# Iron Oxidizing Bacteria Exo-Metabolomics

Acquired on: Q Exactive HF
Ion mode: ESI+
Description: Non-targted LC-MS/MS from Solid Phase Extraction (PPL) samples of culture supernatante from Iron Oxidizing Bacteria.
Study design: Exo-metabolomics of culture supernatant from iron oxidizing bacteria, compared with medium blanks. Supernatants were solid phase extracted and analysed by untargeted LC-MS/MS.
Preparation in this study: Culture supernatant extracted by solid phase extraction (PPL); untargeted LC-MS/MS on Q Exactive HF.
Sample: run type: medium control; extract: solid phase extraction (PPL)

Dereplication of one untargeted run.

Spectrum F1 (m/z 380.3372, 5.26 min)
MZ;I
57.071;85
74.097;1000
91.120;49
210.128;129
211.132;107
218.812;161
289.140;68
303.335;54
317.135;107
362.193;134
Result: No annotation.

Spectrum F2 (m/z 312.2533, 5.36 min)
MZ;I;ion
67.055;142;C5H7+
72.045;117;C3H6NO+
74.097;1000;C4H12N+
81.070;163;C6H9+
95.086;255;C7H11+
107.086;159;C8H11+
121.101;131;C9H13+
147.117;135;C11H15+
294.243;525;
312.253;148;C18H34NO3+ precursor
Result: The ion is C18H34NO3+. Estimated probability 0.99.

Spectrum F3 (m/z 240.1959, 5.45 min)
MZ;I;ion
57.071;403;C4H9+
72.045;198;C3H6NO+
85.065;448;C5H9O+
135.117;54;C10H15+
156.138;333;C9H18NO+ (C5H8O lost)
166.014;83;
167.143;113;C11H19O+ (C3H7NO lost)
177.128;66;C12H17O+ (C2H9NO lost)
217.891;96;
240.196;1000;C14H26NO2+ precursor
Result: The ion is C14H26NO2+. Estimated probability 0.94.

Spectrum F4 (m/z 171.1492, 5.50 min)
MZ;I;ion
55.055;105;C4H7+
69.071;62;C5H9+
72.045;883;C3H6NO+ (C6H13N lost)
83.086;276;C6H11+ (C3H8N2O lost)
88.953;43;
89.071;1000;C3H9N2O+ (C6H10 lost)
97.008;62;
148.019;55;
148.977;125;
171.149;875;C9H19N2O+ precursor
Result: Ion C9H19N2O+, likely [M+H]+ of C9H18N2O; structure open. Estimated probability 0.93.
Candidates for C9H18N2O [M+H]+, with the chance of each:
- 50% 3-Cyclohexyl-1,1-dimethylurea, CN(C)C(=O)NC1CCCCC1
- 50% other

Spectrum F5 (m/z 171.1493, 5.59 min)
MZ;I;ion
55.055;99;C4H7+
69.070;66;C5H9+
71.050;61;C4H7O+
72.045;846;C3H6NO+ (C6H13N lost)
83.086;262;C6H11+ (C3H8N2O lost)
89.071;1000;C3H9N2O+ (C6H10 lost)
95.086;152;C7H11+ (C2H8N2O lost)
97.008;42;
148.977;119;
171.149;967;C9H19N2O+ precursor
Result: Ion C9H19N2O+, likely [M+H]+ of C9H18N2O; structure open. Estimated probability 0.91.
Candidates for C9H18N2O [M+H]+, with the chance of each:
- 49% 3-Cyclohexyl-1,1-dimethylurea, CN(C)C(=O)NC1CCCCC1
- 51% other

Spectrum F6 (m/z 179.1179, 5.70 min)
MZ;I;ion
72.045;978;C3H6NO+
95.086;29;
106.065;202;C7H8N+ (C3H7NO lost)
119.086;38;
134.060;1000;C8H8NO+ (C2H7N lost)
139.982;32;
155.977;37;
155.994;32;
161.132;28;
179.120;105;C10H15N2O+ precursor
Result: The ion is C10H15N2O+. Likely class: Benzene and substituted derivatives. Estimated probability 0.99.

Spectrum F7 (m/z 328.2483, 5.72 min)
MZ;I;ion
67.055;127;C5H7+
72.045;113;C3H6NO+
74.097;1000;C4H12N+
81.070;133;C6H9+
93.070;86;C7H9+
95.086;198;C7H11+
97.065;96;C6H9O+
211.096;148;
292.228;387;C18H30NO2+ (2 H2O lost)
310.238;611;C18H32NO3+ (H2O lost)
Result: The ion is C18H34NO4+. Estimated probability 1.00.
Candidates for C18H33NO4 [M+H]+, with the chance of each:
- 15% 10-nitrooleic acid, CCCCCCCCC(=CCCCCCCCC(=O)O)[N+](=O)[O-]
- 85% other

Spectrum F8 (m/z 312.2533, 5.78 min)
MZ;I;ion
57.071;282;C4H9+
67.055;173;C5H7+
72.045;250;C3H6NO+
74.097;1000;C4H12N+
85.065;308;C5H9O+
93.070;171;C7H9+
95.086;330;C7H11+
210.186;298;C13H24NO+
294.243;975;C18H32NO2+ (H2O lost)
312.254;312;C18H34NO3+ precursor
Result: The ion is C18H34NO3+. Estimated probability 0.99.

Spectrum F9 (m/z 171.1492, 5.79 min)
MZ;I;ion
55.055;144;C4H7+
69.071;79;C5H9+
72.045;801;C3H6NO+ (C6H13N lost)
83.086;248;C6H11+ (C3H8N2O lost)
88.953;45;
89.071;1000;C3H9N2O+ (C6H10 lost)
97.008;50;
148.018;65;
148.977;135;
171.149;890;C9H19N2O+ precursor
Result: Ion C9H19N2O+, likely [M+H]+ of C9H18N2O; structure open. Estimated probability 0.93.
Candidates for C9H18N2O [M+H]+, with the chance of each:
- 50% 3-Cyclohexyl-1,1-dimethylurea, CN(C)C(=O)NC1CCCCC1
- 50% other

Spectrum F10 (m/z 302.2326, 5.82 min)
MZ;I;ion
57.034;61;
70.066;113;C4H8N+
74.097;264;
88.076;830;C4H10NO+
95.086;45;C7H11+
106.087;1000;C4H12NO2+
216.973;216;
241.179;146;
284.223;307;C16H30NO3+ (H2O lost)
284.258;64;
Result: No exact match. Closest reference: Lauryl diethanolamide, CCCCCCCCCCCC(=O)N(CCO)CCO ([M+H]+ 288.2533), shifted by +13.9793 (+O -H2). That gives C16H31NO4 ([M+H]+). Treat the relationship as a lead only.

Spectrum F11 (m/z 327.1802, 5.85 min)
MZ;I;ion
67.055;775;C5H7+
81.070;63;C6H9+
85.065;227;C5H9O+
89.060;86;C4H9O2+
95.050;100;C6H7O+
95.086;1000;C7H11+
113.060;114;C6H9O2+
159.102;104;C8H15O3+
165.091;102;C10H13O2+
327.179;86;C17H27O6+ precursor
Result: The ion is C17H27O6+. Estimated probability 0.94.

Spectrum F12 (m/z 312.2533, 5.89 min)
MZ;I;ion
57.071;184;C4H9+
67.055;131;C5H7+
72.045;197;C3H6NO+
74.097;599;C4H12N+
81.070;198;C6H9+
85.065;163;C5H9O+
128.107;216;C7H14NO+
210.185;172;C13H24NO+
294.243;1000;C18H32NO2+ (H2O lost)
312.254;158;C18H34NO3+ precursor
Result: The ion is C18H34NO3+. Estimated probability 0.98.

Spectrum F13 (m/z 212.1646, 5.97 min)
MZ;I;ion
67.055;275;C5H7+
69.071;635;C5H9+
81.070;472;C6H9+
83.086;764;C6H11+
93.070;420;C7H9+
107.086;341;C8H11+
149.133;825;C11H17+ (CH5NO2 lost)
166.159;1000;C11H20N+ (CH2O2 lost)
167.143;271;C11H19O+ (CH3NO lost)
212.164;932;C12H22NO2+ precursor
Result: The ion is C12H22NO2+. Estimated probability 1.00.

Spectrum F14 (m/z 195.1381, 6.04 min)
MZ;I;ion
89.060;349;
93.070;230;C7H9+
107.086;237;C8H11+ (C4H8O2 lost)
109.102;211;C8H13+ (C4H6O2 lost)
121.101;662;C9H13+ (C3H6O2 lost)
135.117;289;C10H15+ (C2H4O2 lost)
137.096;1000;C9H13O+ (C3H6O lost)
138.066;248;
177.128;229;C12H17O+ (H2O lost)
195.139;372;C12H19O2+ precursor
Result: The ion is C12H19O2+. Estimated probability 1.00.

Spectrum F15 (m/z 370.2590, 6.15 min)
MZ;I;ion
57.071;110;C4H9+
62.061;498;C2H8NO+
74.097;787;C4H12N+
109.101;101;C8H13+
139.076;99;C8H11O2+
149.133;67;C11H17+
151.149;69;C11H19+
195.138;1000;C12H19O2+
309.206;162;
370.257;106;C20H36NO5+ precursor
Result: The ion is C20H36NO5+. Estimated probability 0.99.

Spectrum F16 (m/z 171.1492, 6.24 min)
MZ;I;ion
55.055;104;C4H7+
69.070;52;C5H9+
72.045;835;C3H6NO+ (C6H13N lost)
83.086;237;C6H11+ (C3H8N2O lost)
88.953;44;
89.071;1000;C3H9N2O+ (C6H10 lost)
130.966;45;
148.018;48;
148.977;127;
171.149;911;C9H19N2O+ precursor
Result: Ion C9H19N2O+, likely [M+H]+ of C9H18N2O; structure open. Estimated probability 0.92.
Candidates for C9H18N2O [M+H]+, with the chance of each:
- 49% 3-Cyclohexyl-1,1-dimethylurea, CN(C)C(=O)NC1CCCCC1
- 51% other

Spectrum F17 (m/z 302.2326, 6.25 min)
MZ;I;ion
57.071;110;C4H9+
72.045;66;C3H6NO+
74.097;1000;C4H12N+
81.071;60;C6H9+
88.076;321;C4H10NO+
95.086;92;C7H11+
106.087;380;C4H12NO2+
128.070;45;C6H10NO2+
197.189;59;
242.054;62;
Result: The ion is C16H32NO4+. Estimated probability 0.99.

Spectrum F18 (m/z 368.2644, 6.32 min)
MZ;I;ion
57.071;35;
59.050;122;C3H7O+
71.050;51;C4H7O+
74.097;212;
101.060;1000;C5H9O2+
103.076;64;C5H11O2+
218.756;64;
Result: The ion is C17H38NO7+. Estimated probability 0.97.

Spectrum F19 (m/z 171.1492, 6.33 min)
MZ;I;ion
55.055;137;C4H7+
69.070;54;C5H9+
72.045;900;C3H6NO+ (C6H13N lost)
83.086;263;C6H11+ (C3H8N2O lost)
88.953;51;
89.072;1000;C3H9N2O+ (C6H10 lost)
143.086;47;
148.018;45;
148.977;156;
171.149;923;C9H19N2O+ precursor
Result: Ion C9H19N2O+, likely [M+H]+ of C9H18N2O; structure open. Estimated probability 0.92.
Candidates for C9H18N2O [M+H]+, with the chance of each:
- 50% 3-Cyclohexyl-1,1-dimethylurea, CN(C)C(=O)NC1CCCCC1
- 50% other

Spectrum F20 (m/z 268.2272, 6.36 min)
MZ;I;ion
69.071;191;C5H9+
72.045;484;C3H6NO+
74.097;330;C4H12N+
81.070;265;C6H9+
83.050;218;C5H7O+
93.070;178;C7H9+
95.086;230;C7H11+
121.102;219;C9H13+
223.170;180;C14H23O2+ (C2H7N lost)
268.227;1000;C16H30NO2+ precursor
Result: The ion is C16H30NO2+. Estimated probability 0.99.

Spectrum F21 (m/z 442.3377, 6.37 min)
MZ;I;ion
57.034;117;C3H5O+
57.071;58;C4H9+
59.050;1000;C3H7O+
71.050;55;C4H7O+
74.097;619;
89.060;133;C4H9O2+
115.075;31;
117.091;235;C6H13O2+
133.086;95;C6H13O3+
175.132;48;
Result: The ion is C21H48NO8+. Likely class: Organooxygen compounds. Estimated probability 0.93.

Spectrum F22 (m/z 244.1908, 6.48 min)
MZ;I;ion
69.070;34;
72.045;255;C3H6NO+
114.092;66;C6H12NO+
128.107;43;C7H14NO+
135.117;47;C10H15+
142.123;25;
198.185;269;C12H24NO+ (CH2O2 lost)
208.168;23;
226.180;1000;C13H24NO2+ (H2O lost)
Result: Ion C13H26NO3+, likely [M+H]+ of C13H25NO3; structure open. Likely class: Fatty Acyls. Estimated probability 0.94.
Candidates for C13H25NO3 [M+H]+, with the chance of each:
- 52% 5-(dibutylamino)-5-oxopentanoic acid, CCCCN(CCCC)C(=O)CCCC(=O)O
- 5% 5-[bis(2-methylpropyl)amino]-5-oxopentanoic acid, CC(C)CN(CC(C)C)C(=O)CCCC(=O)O
- 43% other

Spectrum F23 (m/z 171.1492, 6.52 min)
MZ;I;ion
55.055;123;C4H7+
69.070;64;C5H9+
72.045;766;C3H6NO+ (C6H13N lost)
83.086;270;C6H11+ (C3H8N2O lost)
89.071;1000;C3H9N2O+ (C6H10 lost)
128.062;78;
129.070;119;
143.086;196;
148.977;121;
171.149;908;C9H19N2O+ precursor
Result: Ion C9H19N2O+, likely [M+H]+ of C9H18N2O; structure open. Estimated probability 0.91.
Candidates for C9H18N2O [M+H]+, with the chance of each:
- 49% 3-Cyclohexyl-1,1-dimethylurea, CN(C)C(=O)NC1CCCCC1
- 51% other

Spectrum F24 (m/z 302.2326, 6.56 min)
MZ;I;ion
69.070;122;C5H9+
74.097;97;C4H12N+
88.076;368;C4H10NO+
95.086;153;C7H11+
106.087;320;C4H12NO2+
128.107;719;C7H14NO+
156.102;1000;C8H14NO2+
174.113;141;C8H16NO3+
256.962;127;
284.011;128;
Result: The ion is C16H32NO4+. Estimated probability 0.95.

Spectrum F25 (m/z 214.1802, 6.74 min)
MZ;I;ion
57.071;451;C4H9+
67.055;288;C5H7+
81.070;530;C6H9+
83.086;315;C6H11+
95.086;1000;C7H11+
109.101;264;C8H13+
128.951;302;
141.127;650;C9H17O+ (C3H7NO lost)
161.132;250;C12H17+ (2 H2O + NH3 lost)
197.154;368;C12H21O2+ (NH3 lost)
Result: The ion is C12H24NO2+. Estimated probability 1.00.

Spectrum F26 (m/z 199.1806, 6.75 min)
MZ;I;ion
55.055;46;C4H7+
69.071;41;C5H9+
72.045;59;C3H6NO+
74.097;1000;C4H12N+
83.086;122;C6H11+
100.076;301;C5H10NO+ (C6H13N lost)
128.951;45;
146.962;38;
164.151;52;
199.180;238;C11H23N2O+ precursor
Result: Ion C11H23N2O+, likely [M+H]+ of C11H22N2O; structure open. Likely class: Organic carbonic acids and derivatives. Estimated probability 0.93.
Candidates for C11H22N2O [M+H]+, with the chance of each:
- 20% 3-cyclohexyl-1,1-diethylurea, CCN(CC)C(=O)NC1CCCCC1
- 80% other

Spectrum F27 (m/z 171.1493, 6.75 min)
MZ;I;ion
55.055;105;C4H7+
72.045;813;C3H6NO+ (C6H13N lost)
83.086;229;C6H11+ (C3H8N2O lost)
89.071;1000;C3H9N2O+ (C6H10 lost)
97.008;53;
129.070;55;
143.086;175;
148.019;45;
148.977;129;
171.149;874;C9H19N2O+ precursor
Result: Ion C9H19N2O+, likely [M+H]+ of C9H18N2O; structure open. Estimated probability 0.92.
Candidates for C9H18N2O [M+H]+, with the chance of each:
- 50% 3-Cyclohexyl-1,1-dimethylurea, CN(C)C(=O)NC1CCCCC1
- 50% other

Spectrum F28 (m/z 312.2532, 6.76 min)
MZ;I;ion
57.071;160;C4H9+
72.045;403;C3H6NO+
74.097;580;C4H12N+
85.102;458;C6H13+
95.086;169;C7H11+
113.096;447;C7H13O+
137.096;124;C9H13O+
182.154;1000;C11H20NO+
294.243;878;
312.254;287;C18H34NO3+ precursor
Result: The ion is C18H34NO3+. Estimated probability 1.00.
Candidates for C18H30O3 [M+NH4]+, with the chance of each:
- 16% 8-(5-hexylfuran-2-yl)octanoic acid, CCCCCCc1ccc(CCCCCCCC(=O)O)o1
- 84% other

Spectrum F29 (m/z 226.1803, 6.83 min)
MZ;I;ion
69.070;330;C5H9+
81.070;569;C6H9+
83.086;598;C6H11+
95.086;553;C7H11+
97.102;398;C7H13+
107.086;412;C8H11+
121.101;313;C9H13+
163.148;522;C12H19+ (CH5NO2 lost)
180.175;1000;C12H22N+ (CH2O2 lost)
226.180;942;C13H24NO2+ precursor
Result: The ion is C13H24NO2+. Estimated probability 1.00.
Candidates, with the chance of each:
- 9% 13-amino-13-oxotridecanoic acid, NC(=O)CCCCCCCCCCCC(=O)O as [M+H-H2O]+ (in silico)
- 3% azacyclotetradecane-2,14-dione, O=C1CCCCCCCCCCCC(=O)N1 as [M+H]+
- 3% 12-(methylamino)-12-oxododecanoic acid, CNC(=O)CCCCCCCCCCC(=O)O as [M+H-H2O]+
- 85% other

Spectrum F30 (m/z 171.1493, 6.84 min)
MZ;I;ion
55.055;144;C4H7+
69.070;75;C5H9+
72.045;939;C3H6NO+ (C6H13N lost)
83.086;328;C6H11+ (C3H8N2O lost)
88.953;41;
89.071;1000;C3H9N2O+ (C6H10 lost)
89.940;43;
97.008;47;
148.977;141;
171.149;979;C9H19N2O+ precursor
Result: Ion C9H19N2O+, likely [M+H]+ of C9H18N2O; structure open. Estimated probability 0.92.
Candidates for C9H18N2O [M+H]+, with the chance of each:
- 50% 3-Cyclohexyl-1,1-dimethylurea, CN(C)C(=O)NC1CCCCC1
- 50% other

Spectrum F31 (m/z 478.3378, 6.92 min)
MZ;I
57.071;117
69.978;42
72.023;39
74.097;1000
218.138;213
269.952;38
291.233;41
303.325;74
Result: Unknown.

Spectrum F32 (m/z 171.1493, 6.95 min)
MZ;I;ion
55.055;141;C4H7+
69.071;75;C5H9+
71.050;41;C4H7O+
72.045;829;C3H6NO+ (C6H13N lost)
83.086;255;C6H11+ (C3H8N2O lost)
88.953;35;
89.071;1000;C3H9N2O+ (C6H10 lost)
97.008;35;
148.978;97;
171.149;889;C9H19N2O+ precursor
Result: Ion C9H19N2O+, likely [M+H]+ of C9H18N2O; structure open. Estimated probability 0.92.
Candidates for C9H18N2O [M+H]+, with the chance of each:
- 50% 3-Cyclohexyl-1,1-dimethylurea, CN(C)C(=O)NC1CCCCC1
- 50% other

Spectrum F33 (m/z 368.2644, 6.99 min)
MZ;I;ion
57.071;32;
59.050;217;C3H7O+
73.029;302;C3H5O2+
74.097;86;
87.045;95;C4H7O2+
89.060;23;
101.096;31;
103.076;631;C5H11O2+
115.076;1000;C6H11O2+
119.070;33;
Result: The ion is C17H38NO7+. Likely class: Organooxygen compounds. Estimated probability 0.96.

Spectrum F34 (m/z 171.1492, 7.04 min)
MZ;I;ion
55.055;116;C4H7+
69.070;51;C5H9+
72.045;872;C3H6NO+ (C6H13N lost)
83.086;248;C6H11+ (C3H8N2O lost)
89.071;1000;C3H9N2O+ (C6H10 lost)
95.086;38;
143.086;59;
148.019;39;
148.977;134;
171.149;883;C9H19N2O+ precursor
Result: Ion C9H19N2O+, likely [M+H]+ of C9H18N2O; structure open. Estimated probability 0.92.
Candidates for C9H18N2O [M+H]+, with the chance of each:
- 50% 3-Cyclohexyl-1,1-dimethylurea, CN(C)C(=O)NC1CCCCC1
- 50% other

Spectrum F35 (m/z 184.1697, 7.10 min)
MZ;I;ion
56.050;41;C3H6N+
57.071;48;C4H9+
70.066;37;C4H8N+
72.045;37;C3H6NO+
102.092;30;C5H12NO+ (C6H10 lost)
110.097;76;C7H12N+ (C4H10O lost)
112.112;166;C7H14N+ (C4H8O lost)
128.107;121;C7H14NO+ (C4H8 lost)
166.159;33;C11H20N+ (H2O lost)
184.170;1000;C11H22NO+ precursor
Result: The ion is C11H22NO+. Estimated probability 1.00.

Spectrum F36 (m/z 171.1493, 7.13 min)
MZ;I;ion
55.055;138;C4H7+
57.070;54;C4H9+
69.070;186;C5H9+
71.050;56;C4H7O+
72.045;841;C3H6NO+ (C6H13N lost)
83.086;295;C6H11+ (C3H8N2O lost)
88.953;52;
89.071;1000;C3H9N2O+ (C6H10 lost)
148.977;102;
171.150;919;C9H19N2O+ precursor
Result: Ion C9H19N2O+, likely [M+H]+ of C9H18N2O; structure open. Estimated probability 0.91.
Candidates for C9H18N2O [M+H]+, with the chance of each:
- 49% 3-Cyclohexyl-1,1-dimethylurea, CN(C)C(=O)NC1CCCCC1
- 51% other

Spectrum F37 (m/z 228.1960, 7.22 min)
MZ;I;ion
60.045;303;C2H6NO+
67.055;347;C5H7+
69.071;269;C5H9+
81.070;531;C6H9+
83.086;385;C6H11+
95.086;1000;C7H11+
97.102;268;C7H13+
109.102;480;C8H13+
175.148;301;C13H19+ (2 H2O + NH3 lost)
228.198;345;C13H26NO2+ precursor
Result: The ion is C13H26NO2+. Estimated probability 1.00.

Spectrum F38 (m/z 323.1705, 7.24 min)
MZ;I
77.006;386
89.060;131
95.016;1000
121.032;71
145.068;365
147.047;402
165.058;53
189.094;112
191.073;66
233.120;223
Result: No confident match or formula.
